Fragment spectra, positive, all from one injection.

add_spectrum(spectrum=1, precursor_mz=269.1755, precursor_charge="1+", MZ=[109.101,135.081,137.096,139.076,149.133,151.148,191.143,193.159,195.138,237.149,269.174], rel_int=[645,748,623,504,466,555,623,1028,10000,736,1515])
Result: C15H25O4+; most likely C15H24O4 as [M+H]+. No structure assigned. Retention 523 s.
Assigned peaks: 109.101 = C8H13+; 135.081 = C9H11O+; 137.096 = C9H13O+; 139.076 = C8H11O2+; 149.133 = C11H17+; 151.148 = C11H19+; 191.143 = C13H19O+; 193.159 = C13H21O+; 195.138 = C12H19O2+; 237.149 = C14H21O3+; 269.174 = C15H25O4+ (precursor)

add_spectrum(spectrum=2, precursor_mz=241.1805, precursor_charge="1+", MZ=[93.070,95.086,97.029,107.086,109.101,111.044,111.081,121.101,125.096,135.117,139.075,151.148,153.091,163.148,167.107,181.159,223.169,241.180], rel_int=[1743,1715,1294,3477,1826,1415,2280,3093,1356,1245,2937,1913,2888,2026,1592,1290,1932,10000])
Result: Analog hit: 12-Hydroxy lauric acid | O=C(O)CCCCCCCCCCCO | [M+H-H2O]+ | delta +42.0106 | +C2H2O. Ion formula C14H25O3+. The formula is firmer than the structure. Retention 526 s.
Assigned peaks: 93.070 = C7H9+; 95.086 = C7H11+; 107.086 = C8H11+; 109.101 = C8H13+; 111.081 = C7H11O+; 121.101 = C9H13+; 125.096 = C8H13O+; 135.117 = C10H15+; 139.075 = C8H11O2+; 153.091 = C9H13O2+; 163.148 = C12H19+; 167.107 = C10H15O2+; 181.159 = C12H21O+; 223.169 = C14H23O2+; 241.180 = C14H25O3+ (precursor)

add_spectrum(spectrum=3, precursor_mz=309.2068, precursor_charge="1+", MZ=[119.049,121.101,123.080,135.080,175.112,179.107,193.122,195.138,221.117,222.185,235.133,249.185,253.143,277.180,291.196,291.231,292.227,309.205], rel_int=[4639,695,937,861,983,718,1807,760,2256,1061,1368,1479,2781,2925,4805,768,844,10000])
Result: Tentative composition C18H29O4+. Retention 527 s.
Assigned peaks: 119.049 = C8H7O+; 121.101 = C9H13+; 123.080 = C8H11O+; 135.080 = C9H11O+; 175.112 = C12H15O+; 179.107 = C11H15O2+; 193.122 = C12H17O2+; 195.138 = C12H19O2+; 221.117 = C13H17O3+; 235.133 = C14H19O3+; 249.185 = C16H25O2+; 253.143 = C14H21O4+; 277.180 = C17H25O3+; 291.196 = C18H27O3+; 309.205 = C18H29O4+ (precursor)

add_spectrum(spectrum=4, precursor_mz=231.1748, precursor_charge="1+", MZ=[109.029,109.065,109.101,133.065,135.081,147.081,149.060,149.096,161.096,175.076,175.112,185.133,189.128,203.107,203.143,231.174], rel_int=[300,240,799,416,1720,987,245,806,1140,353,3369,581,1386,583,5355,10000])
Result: The ion is C16H23O+. Retention 544 s.
Assigned peaks: 109.065 = C7H9O+; 109.101 = C8H13+; 133.065 = C9H9O+; 135.081 = C9H11O+; 147.081 = C10H11O+; 149.096 = C10H13O+; 161.096 = C11H13O+; 175.112 = C12H15O+; 185.133 = C14H17+; 189.128 = C13H17O+; 203.143 = C14H19O+; 231.174 = C16H23O+ (precursor)

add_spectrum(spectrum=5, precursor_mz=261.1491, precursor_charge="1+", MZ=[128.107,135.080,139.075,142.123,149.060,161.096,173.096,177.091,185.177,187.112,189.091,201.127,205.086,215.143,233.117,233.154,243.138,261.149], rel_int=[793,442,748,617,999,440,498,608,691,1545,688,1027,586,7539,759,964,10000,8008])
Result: C16H21O3+; most likely C16H20O3 as [M+H]+. No structure assigned. Retention 573 s.
Assigned peaks: 135.080 = C9H11O+; 139.075 = C8H11O2+; 149.060 = C9H9O2+; 161.096 = C11H13O+; 173.096 = C12H13O+; 177.091 = C11H13O2+; 187.112 = C13H15O+; 189.091 = C12H13O2+; 201.127 = C14H17O+; 205.086 = C12H13O3+; 215.143 = C15H19O+; 233.117 = C14H17O3+; 233.154 = C15H21O2+; 243.138 = C16H19O2+; 261.149 = C16H21O3+ (precursor)

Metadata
Sample origin: Homo sapiens
MS platform: LTQ Orbitrap Velos
Sample metadata: material: primary lung fibroblasts; time: 12 h; method: lipidomics LC-MS/MS, HSST3 column, positive mode; treatment: icMERS-CoV infection
Dataset: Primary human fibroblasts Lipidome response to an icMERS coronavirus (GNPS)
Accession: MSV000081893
